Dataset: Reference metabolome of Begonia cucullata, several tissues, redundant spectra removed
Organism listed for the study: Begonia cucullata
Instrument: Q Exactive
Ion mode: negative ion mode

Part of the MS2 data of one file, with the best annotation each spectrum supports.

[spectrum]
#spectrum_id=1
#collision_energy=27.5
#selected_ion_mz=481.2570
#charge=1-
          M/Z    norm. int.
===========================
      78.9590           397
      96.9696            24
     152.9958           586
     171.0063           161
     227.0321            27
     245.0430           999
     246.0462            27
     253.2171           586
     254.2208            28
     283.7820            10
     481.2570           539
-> Level 3: LPG 16:1 | C22H43O9P | [M-H]-.
Peak formulas, by exact mass: 78.9590 = O3P- | 152.9958 = C3H6O5P- | 171.0063 = C3H8O6P- | 245.0430 = C6H14O8P- | 253.2171 = C16H29O2- | 481.2570 = C22H42O9P- precursor

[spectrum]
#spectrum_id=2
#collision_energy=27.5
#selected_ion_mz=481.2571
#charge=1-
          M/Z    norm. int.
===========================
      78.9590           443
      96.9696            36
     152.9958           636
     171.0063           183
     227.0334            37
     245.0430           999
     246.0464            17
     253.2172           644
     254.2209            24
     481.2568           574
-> Lipid: LPG 16:1 (C22H43O9P, [M-H]-). The chain is known only by its carbons and double bonds.
Peak formulas, by exact mass: 78.9590 = O3P- | 152.9958 = C3H6O5P- | 171.0063 = C3H8O6P- | 245.0430 = C6H14O8P- | 253.2172 = C16H29O2- | 481.2568 = C22H42O9P- precursor

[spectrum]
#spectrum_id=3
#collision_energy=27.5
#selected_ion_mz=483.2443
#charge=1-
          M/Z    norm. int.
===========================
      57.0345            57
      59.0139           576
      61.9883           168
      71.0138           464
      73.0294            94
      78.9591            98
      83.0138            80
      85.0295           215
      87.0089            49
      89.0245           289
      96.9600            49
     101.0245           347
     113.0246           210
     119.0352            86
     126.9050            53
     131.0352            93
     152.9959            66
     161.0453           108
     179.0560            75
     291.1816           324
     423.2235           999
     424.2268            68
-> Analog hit: 2-octoxy-6-[[(2S,3R,4S,5R)-3,4,5-trihydroxyoxan-2-yl]oxymethyl]oxane-3,4,5-triol | CCCCCCCCOC1OC(COC2OCC(O)C(O)C2O)C(O)C(O)C1O | [M+HCOO]- | delta +14.0157 | +CH2. Ion C21H39O12-, neutral C20H38O10. Suggests one more CH2 (methylated form or homolog). The formula is firmer than the structure.
Peak formulas, by exact mass: 57.0345 = C3H5O- | 59.0139 = C2H3O2- | 71.0138 = C3H3O2- | 73.0294 = C3H5O2- | 83.0138 = C4H3O2- | 85.0295 = C4H5O2- | 87.0089 = C3H3O3- | 89.0245 = C3H5O3- | 101.0245 = C4H5O3- | 113.0246 = C5H5O3- | 131.0352 = C5H7O4- | 161.0453 = C6H9O5- | 291.1816 = C14H27O6- | 423.2235 = C19H35O10- (C2H4O2 lost)

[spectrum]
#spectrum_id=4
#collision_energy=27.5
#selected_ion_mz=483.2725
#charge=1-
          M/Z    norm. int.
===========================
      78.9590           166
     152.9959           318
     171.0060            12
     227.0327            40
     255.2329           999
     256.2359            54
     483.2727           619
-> Fragments are those of a lysophosphatidylglycerol. Mass fits LPG 16:0, C22H45O9P, as [M-H]-. The spectrum gives chain length, not branching or attachment site.
Peak formulas, by exact mass: 78.9590 = O3P- | 152.9959 = C3H6O5P- | 227.0327 = C6H12O7P- | 255.2329 = C16H31O2- | 483.2727 = C22H44O9P- precursor

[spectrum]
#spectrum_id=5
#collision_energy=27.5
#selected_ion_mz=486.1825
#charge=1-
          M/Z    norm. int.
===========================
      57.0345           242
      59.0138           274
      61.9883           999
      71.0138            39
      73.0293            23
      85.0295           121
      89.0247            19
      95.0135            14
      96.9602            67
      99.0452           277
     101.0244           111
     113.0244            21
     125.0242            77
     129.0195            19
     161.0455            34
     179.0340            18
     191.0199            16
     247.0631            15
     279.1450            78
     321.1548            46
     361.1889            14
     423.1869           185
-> The ion is best explained as C18H32NO14-.
Peak formulas, by exact mass: 57.0345 = C3H5O- | 59.0138 = C2H3O2- | 85.0295 = C4H5O2- | 99.0452 = C5H7O2- | 101.0244 = C4H5O3- | 125.0242 = C6H5O3- | 279.1450 = C12H23O7-

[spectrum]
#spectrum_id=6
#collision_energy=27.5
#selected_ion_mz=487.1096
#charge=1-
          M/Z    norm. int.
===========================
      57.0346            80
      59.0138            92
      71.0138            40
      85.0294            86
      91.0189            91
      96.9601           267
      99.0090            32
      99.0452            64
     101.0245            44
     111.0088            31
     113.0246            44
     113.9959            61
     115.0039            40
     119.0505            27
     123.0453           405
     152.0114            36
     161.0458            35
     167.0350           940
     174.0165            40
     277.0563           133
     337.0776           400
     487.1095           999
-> Composition C20H23O14-; not identified further. Estimated probability 0.96.
Peak formulas, by exact mass: 57.0346 = C3H5O- | 59.0138 = C2H3O2- | 71.0138 = C3H3O2- | 85.0294 = C4H5O2- | 99.0452 = C5H7O2- | 101.0245 = C4H5O3- | 113.0246 = C5H5O3- | 115.0039 = C4H3O4- | 123.0453 = C7H7O2- | 167.0350 = C8H7O4- | 277.0563 = C10H13O9- | 337.0776 = C12H17O11- | 487.1095 = C20H23O14- precursor

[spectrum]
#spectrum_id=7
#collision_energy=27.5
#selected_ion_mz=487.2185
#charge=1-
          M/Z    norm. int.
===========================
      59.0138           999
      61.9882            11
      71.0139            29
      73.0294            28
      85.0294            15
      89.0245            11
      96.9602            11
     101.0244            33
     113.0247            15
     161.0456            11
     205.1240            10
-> Ion formula probably C23H35O11-. Estimated probability 0.83.
Peak formulas, by exact mass: 59.0138 = C2H3O2-

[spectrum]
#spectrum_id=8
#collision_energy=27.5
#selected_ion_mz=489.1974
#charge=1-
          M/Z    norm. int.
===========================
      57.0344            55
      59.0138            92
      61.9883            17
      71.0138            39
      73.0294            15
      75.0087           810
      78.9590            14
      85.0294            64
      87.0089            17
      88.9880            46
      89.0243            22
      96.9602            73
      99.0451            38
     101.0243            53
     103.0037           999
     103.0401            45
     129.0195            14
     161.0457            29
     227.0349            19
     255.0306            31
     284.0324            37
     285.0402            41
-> Composition C22H33O12-; not identified further. Estimated probability 0.96.
Peak formulas, by exact mass: 57.0344 = C3H5O- | 59.0138 = C2H3O2- | 75.0087 = C2H3O3- | 85.0294 = C4H5O2- | 88.9880 = C2HO4- | 101.0243 = C4H5O3- | 103.0037 = C3H3O4- | 103.0401 = C4H7O3-

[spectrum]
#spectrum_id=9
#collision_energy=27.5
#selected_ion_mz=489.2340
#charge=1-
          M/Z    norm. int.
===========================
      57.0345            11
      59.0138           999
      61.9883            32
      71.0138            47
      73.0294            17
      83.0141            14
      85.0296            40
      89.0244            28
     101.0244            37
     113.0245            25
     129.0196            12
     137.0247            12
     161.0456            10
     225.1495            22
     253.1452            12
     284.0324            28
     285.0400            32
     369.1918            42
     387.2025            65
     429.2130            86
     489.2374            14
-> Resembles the [M-H]- spectrum of Geranyl 6-O-alpha-L-arabinofuranosyl-beta-D-glucopyranoside (CC(C)=CCCC(C)=CCOC1OC(COC2OC(CO)C(O)C2O)C(O)C(O)C1O, m/z 447.2236); the precursor differs by +C2H2O. So [M-H]- of C23H38O11. Most simply an acetyl group added, position undetermined. The formula is firmer than the structure.
Peak formulas, by exact mass: 57.0345 = C3H5O- | 59.0138 = C2H3O2- | 71.0138 = C3H3O2- | 73.0294 = C3H5O2- | 83.0141 = C4H3O2- | 85.0296 = C4H5O2- | 89.0244 = C3H5O3- | 101.0244 = C4H5O3- | 113.0245 = C5H5O3- | 129.0196 = C5H5O4- | 137.0247 = C7H5O3- | 489.2374 = C23H37O11- precursor

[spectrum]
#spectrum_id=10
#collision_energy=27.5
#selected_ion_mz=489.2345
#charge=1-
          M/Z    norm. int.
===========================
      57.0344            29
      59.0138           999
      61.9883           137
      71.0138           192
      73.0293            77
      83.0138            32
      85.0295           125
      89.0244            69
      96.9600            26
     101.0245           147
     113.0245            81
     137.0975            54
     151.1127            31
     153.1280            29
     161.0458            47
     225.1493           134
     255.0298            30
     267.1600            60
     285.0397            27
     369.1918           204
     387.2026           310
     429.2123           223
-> Precursor ion composition C23H37O11-; no structure assigned.
Peak formulas, by exact mass: 59.0138 = C2H3O2- | 71.0138 = C3H3O2- | 73.0293 = C3H5O2- | 85.0295 = C4H5O2- | 89.0244 = C3H5O3- | 101.0245 = C4H5O3- | 113.0245 = C5H5O3- | 137.0975 = C9H13O- | 161.0458 = C6H9O5- | 225.1493 = C13H21O3- | 267.1600 = C15H23O4- | 369.1918 = C19H29O7- | 387.2026 = C19H31O8-

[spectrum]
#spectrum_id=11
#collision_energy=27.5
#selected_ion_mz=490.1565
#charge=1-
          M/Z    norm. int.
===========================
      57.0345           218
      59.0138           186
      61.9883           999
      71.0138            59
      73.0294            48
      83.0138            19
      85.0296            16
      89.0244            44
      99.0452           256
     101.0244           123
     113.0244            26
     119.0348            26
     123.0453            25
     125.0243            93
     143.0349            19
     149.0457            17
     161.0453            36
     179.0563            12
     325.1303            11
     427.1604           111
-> Precursor ion composition C20H28NO13-; no structure assigned.
Peak formulas, by exact mass: 57.0345 = C3H5O- | 59.0138 = C2H3O2- | 71.0138 = C3H3O2- | 73.0294 = C3H5O2- | 89.0244 = C3H5O3- | 99.0452 = C5H7O2- | 101.0244 = C4H5O3- | 125.0243 = C6H5O3-

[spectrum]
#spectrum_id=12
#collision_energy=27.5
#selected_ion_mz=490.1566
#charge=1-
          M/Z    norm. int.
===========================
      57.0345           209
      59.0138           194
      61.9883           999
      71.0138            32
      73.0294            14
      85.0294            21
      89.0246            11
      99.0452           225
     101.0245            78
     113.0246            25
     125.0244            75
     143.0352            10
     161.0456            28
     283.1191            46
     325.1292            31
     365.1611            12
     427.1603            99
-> Formula only (level 4): ion C20H28NO13-; adduct uncertain.
Peak formulas, by exact mass: 57.0345 = C3H5O- | 59.0138 = C2H3O2- | 99.0452 = C5H7O2- | 101.0245 = C4H5O3- | 125.0244 = C6H5O3- | 283.1191 = C14H19O6-

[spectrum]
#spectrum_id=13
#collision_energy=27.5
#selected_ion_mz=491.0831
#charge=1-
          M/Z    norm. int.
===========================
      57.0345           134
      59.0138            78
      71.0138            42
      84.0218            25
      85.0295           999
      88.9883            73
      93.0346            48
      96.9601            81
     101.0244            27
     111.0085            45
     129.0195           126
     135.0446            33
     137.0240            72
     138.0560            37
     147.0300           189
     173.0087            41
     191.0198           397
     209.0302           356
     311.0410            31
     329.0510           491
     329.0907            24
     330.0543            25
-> Ion C22H19O13-, likely [M-H]- of C22H20O13; structure open. Estimated probability 0.99.
Peak formulas, by exact mass: 57.0345 = C3H5O- | 59.0138 = C2H3O2- | 71.0138 = C3H3O2- | 85.0295 = C4H5O2- | 88.9883 = C2HO4- | 93.0346 = C6H5O- | 111.0085 = C5H3O3- | 129.0195 = C5H5O4- | 137.0240 = C7H5O3- | 147.0300 = C5H7O5- | 173.0087 = C6H5O6- | 191.0198 = C6H7O7- | 209.0302 = C6H9O8-

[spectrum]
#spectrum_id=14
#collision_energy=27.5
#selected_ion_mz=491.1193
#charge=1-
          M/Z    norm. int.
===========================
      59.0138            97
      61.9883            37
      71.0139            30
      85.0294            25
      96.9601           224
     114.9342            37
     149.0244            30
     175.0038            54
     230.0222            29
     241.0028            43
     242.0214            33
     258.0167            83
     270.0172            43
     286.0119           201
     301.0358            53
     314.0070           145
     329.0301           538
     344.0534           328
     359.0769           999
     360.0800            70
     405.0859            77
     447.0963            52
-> Ion C23H23O12-, likely [M-H]- of C23H24O12; structure open. Estimated probability 0.99.
Peak formulas, by exact mass: 59.0138 = C2H3O2- | 301.0358 = C15H9O7- | 329.0301 = C16H9O8- | 344.0534 = C17H12O8-• | 359.0769 = C18H15O8-

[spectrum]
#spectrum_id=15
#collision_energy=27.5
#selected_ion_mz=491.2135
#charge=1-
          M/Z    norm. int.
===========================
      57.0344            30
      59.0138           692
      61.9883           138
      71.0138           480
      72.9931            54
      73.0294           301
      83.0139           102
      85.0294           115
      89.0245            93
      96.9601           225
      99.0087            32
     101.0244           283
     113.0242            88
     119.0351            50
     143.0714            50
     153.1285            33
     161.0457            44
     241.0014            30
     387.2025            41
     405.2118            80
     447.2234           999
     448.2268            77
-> Composition C22H35O12-; not identified further. Class: Prenol lipids. Estimated probability 1.00.
Peak formulas, by exact mass: 59.0138 = C2H3O2- | 71.0138 = C3H3O2- | 72.9931 = C2HO3- | 73.0294 = C3H5O2- | 83.0139 = C4H3O2- | 85.0294 = C4H5O2- | 89.0245 = C3H5O3- | 101.0244 = C4H5O3- | 113.0242 = C5H5O3- | 119.0351 = C4H7O4- | 143.0714 = C7H11O3- | 161.0457 = C6H9O5- | 387.2025 = C19H31O8- | 447.2234 = C21H35O10- (CO2 lost)

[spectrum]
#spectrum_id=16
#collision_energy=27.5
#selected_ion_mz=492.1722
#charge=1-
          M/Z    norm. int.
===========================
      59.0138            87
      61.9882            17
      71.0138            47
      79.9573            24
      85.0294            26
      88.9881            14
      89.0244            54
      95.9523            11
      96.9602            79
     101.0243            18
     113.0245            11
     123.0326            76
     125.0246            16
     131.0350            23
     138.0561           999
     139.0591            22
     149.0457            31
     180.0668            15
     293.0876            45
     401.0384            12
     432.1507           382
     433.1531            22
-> Composition C20H30NO13-; not identified further. Estimated probability 0.96.
Peak formulas, by exact mass: 59.0138 = C2H3O2- | 71.0138 = C3H3O2- | 89.0244 = C3H5O3- | 138.0561 = C7H8NO2- | 293.0876 = C11H17O9- | 432.1507 = C18H26NO11- (C2H4O2 lost)

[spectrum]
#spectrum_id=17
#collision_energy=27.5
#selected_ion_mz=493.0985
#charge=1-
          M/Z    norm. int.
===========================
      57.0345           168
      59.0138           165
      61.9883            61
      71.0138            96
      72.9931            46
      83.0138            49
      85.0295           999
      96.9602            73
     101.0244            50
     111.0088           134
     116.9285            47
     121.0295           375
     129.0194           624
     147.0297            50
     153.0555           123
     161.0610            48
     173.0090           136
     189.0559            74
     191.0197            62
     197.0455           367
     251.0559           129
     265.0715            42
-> Ion C22H21O13-, likely [M-H]- of C22H22O13; structure open. Estimated probability 0.99.
Peak formulas, by exact mass: 57.0345 = C3H5O- | 59.0138 = C2H3O2- | 71.0138 = C3H3O2- | 72.9931 = C2HO3- | 83.0138 = C4H3O2- | 85.0295 = C4H5O2- | 101.0244 = C4H5O3- | 111.0088 = C5H3O3- | 121.0295 = C7H5O2- | 129.0194 = C5H5O4- | 147.0297 = C5H7O5- | 153.0555 = C8H9O3- | 161.0610 = C10H9O2- | 173.0090 = C6H5O6- | 189.0559 = C11H9O3- | 191.0197 = C6H7O7- | 197.0455 = C9H9O5- | 251.0559 = C12H11O6- | 265.0715 = C13H13O6-

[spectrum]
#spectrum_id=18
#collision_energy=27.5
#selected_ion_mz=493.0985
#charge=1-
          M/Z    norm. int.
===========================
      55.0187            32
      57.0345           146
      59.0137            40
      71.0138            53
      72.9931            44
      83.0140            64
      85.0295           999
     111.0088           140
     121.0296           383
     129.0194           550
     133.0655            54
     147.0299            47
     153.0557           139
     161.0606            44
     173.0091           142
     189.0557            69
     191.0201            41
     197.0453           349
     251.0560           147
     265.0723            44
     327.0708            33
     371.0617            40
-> Ion C22H21O13-, likely [M-H]- of C22H22O13; structure open. Estimated probability 1.00.
Peak formulas, by exact mass: 57.0345 = C3H5O- | 59.0137 = C2H3O2- | 71.0138 = C3H3O2- | 72.9931 = C2HO3- | 83.0140 = C4H3O2- | 85.0295 = C4H5O2- | 111.0088 = C5H3O3- | 121.0296 = C7H5O2- | 129.0194 = C5H5O4- | 133.0655 = C9H9O- | 147.0299 = C5H7O5- | 153.0557 = C8H9O3- | 161.0606 = C10H9O2- | 173.0091 = C6H5O6- | 189.0557 = C11H9O3- | 191.0201 = C6H7O7- | 197.0453 = C9H9O5- | 251.0560 = C12H11O6- | 265.0723 = C13H13O6- | 371.0617 = C15H15O11-

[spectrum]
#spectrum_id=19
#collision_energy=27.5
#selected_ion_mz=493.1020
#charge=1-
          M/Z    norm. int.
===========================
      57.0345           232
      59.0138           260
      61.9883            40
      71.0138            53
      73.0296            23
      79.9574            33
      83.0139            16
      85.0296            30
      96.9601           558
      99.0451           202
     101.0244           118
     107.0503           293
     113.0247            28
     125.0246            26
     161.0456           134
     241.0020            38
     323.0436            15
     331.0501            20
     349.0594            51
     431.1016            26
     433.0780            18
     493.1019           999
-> Ion C19H25O13S-, likely [M-H]- of C19H26O13S; structure open. Estimated probability 0.98.
Peak formulas, by exact mass: 57.0345 = C3H5O- | 59.0138 = C2H3O2- | 71.0138 = C3H3O2- | 73.0296 = C3H5O2- | 85.0296 = C4H5O2- | 96.9601 = HO4S- | 99.0451 = C5H7O2- | 101.0244 = C4H5O3- | 107.0503 = C7H7O- | 113.0247 = C5H5O3- | 125.0246 = C6H5O3- | 161.0456 = C6H9O5- | 241.0020 = C6H9O8S- | 431.1016 = C18H23O10S- (CH2O3 lost) | 493.1019 = C19H25O13S- precursor

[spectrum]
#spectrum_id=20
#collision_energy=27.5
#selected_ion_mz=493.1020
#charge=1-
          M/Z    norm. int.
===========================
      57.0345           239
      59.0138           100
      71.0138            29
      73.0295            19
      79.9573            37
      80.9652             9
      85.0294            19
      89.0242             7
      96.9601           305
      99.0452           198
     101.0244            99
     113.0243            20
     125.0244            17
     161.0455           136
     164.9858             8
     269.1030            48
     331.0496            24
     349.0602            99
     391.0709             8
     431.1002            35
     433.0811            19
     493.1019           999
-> Composition C19H25O13S-; not identified further. Class: Saccharolipids. Estimated probability 1.00.
Peak formulas, by exact mass: 57.0345 = C3H5O- | 59.0138 = C2H3O2- | 71.0138 = C3H3O2- | 73.0295 = C3H5O2- | 85.0294 = C4H5O2- | 96.9601 = HO4S- | 99.0452 = C5H7O2- | 101.0244 = C4H5O3- | 113.0243 = C5H5O3- | 125.0244 = C6H5O3- | 161.0455 = C6H9O5- | 269.1030 = C13H17O6- | 331.0496 = C13H15O8S- | 349.0602 = C13H17O9S- | 433.0811 = C17H21O11S- (C2H4O2 lost) | 493.1019 = C19H25O13S- precursor

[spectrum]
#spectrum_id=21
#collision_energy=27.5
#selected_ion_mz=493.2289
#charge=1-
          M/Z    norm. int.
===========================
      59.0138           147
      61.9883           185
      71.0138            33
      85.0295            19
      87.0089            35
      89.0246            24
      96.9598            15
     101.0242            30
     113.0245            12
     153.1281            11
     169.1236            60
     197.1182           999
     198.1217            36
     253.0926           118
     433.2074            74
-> Composition C22H37O12-; not identified further. Estimated probability 0.95.
Peak formulas, by exact mass: 59.0138 = C2H3O2- | 169.1236 = C10H17O2- | 197.1182 = C11H17O3- | 253.0926 = C9H17O8-

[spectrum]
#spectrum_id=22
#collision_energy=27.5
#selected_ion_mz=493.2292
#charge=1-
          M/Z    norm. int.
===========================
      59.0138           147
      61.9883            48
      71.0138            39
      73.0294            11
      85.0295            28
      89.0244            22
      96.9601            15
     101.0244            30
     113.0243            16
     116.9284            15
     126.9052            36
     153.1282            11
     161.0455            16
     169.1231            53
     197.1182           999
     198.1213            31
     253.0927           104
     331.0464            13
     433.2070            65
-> Composition C22H37O12-; not identified further. Estimated probability 0.95.
Peak formulas, by exact mass: 59.0138 = C2H3O2- | 169.1231 = C10H17O2- | 197.1182 = C11H17O3- | 253.0927 = C9H17O8-

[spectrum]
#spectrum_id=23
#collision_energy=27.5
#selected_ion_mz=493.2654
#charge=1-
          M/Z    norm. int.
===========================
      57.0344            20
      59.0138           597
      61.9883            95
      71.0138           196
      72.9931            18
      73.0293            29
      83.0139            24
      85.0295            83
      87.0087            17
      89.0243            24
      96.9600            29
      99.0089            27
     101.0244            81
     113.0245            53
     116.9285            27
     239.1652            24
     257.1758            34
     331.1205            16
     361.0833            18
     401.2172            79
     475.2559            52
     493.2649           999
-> Composition C23H41O11-; not identified further. Estimated probability 0.96.
Peak formulas, by exact mass: 59.0138 = C2H3O2- | 71.0138 = C3H3O2- | 73.0293 = C3H5O2- | 83.0139 = C4H3O2- | 85.0295 = C4H5O2- | 89.0243 = C3H5O3- | 99.0089 = C4H3O3- | 101.0244 = C4H5O3- | 113.0245 = C5H5O3- | 239.1652 = C14H23O3- | 257.1758 = C14H25O4- | 475.2559 = C23H39O10- (H2O lost) | 493.2649 = C23H41O11- precursor

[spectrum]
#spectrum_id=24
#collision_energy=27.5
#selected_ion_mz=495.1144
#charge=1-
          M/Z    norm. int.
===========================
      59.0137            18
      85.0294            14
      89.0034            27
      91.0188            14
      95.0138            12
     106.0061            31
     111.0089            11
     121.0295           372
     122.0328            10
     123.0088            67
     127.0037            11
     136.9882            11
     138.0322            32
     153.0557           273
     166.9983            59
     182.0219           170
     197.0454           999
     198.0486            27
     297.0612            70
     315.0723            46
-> Ion C22H23O13-, likely [M-H]- of C22H24O13; structure open. Class: Tannins. Estimated probability 0.99.
Ranked candidates for C22H24O13 [M-H]-: COc1cc(C(=O)OC2OC(COC(=O)c3ccc(O)c(O)c3)C(O)C(O)C2O)cc(OC)c1O (in silico) 0.11 | other 0.89
Peak formulas, by exact mass: 121.0295 = C7H5O2- | 153.0557 = C8H9O3- | 182.0219 = C8H6O5-• | 197.0454 = C9H9O5- | 315.0723 = C13H15O9-

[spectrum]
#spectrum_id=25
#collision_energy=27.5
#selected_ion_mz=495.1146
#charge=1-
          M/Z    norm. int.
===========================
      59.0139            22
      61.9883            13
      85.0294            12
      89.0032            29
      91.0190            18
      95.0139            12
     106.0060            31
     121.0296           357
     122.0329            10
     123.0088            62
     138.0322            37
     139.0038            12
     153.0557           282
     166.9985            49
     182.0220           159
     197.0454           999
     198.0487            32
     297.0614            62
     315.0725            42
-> Ion C22H23O13-, likely [M-H]- of C22H24O13; structure open. Estimated probability 0.99.
Ranked candidates for C22H24O13 [M-H]-: COc1cc(C(=O)OC2OC(COC(=O)c3ccc(O)c(O)c3)C(O)C(O)C2O)cc(OC)c1O (in silico) 0.11 | other 0.89
Peak formulas, by exact mass: 121.0296 = C7H5O2- | 153.0557 = C8H9O3- | 182.0220 = C8H6O5-• | 197.0454 = C9H9O5- | 297.0614 = C13H13O8- | 315.0725 = C13H15O9-
